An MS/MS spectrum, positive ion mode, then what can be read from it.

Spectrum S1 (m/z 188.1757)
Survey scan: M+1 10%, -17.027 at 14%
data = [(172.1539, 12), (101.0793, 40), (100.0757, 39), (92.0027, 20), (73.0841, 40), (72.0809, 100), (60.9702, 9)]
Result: Main product ions: 100.0757 C5H10NO+, 72.0809 C4H10N+. Likely formula C9H21N3O ([M+H]+, ion C9H22N3O+). RT 19.5 min. CE 53.

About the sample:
Acquired on: Thermo Q Exactive Orbitrap
Run type: pooled QC
This injection: chromatography: HILIC; Merck SeQuant ZIC-HILIC (150 x 2.1 mm, 5 µm); material: Duodenum; treatment group: Quality Control; sample source: Quality Control
Title: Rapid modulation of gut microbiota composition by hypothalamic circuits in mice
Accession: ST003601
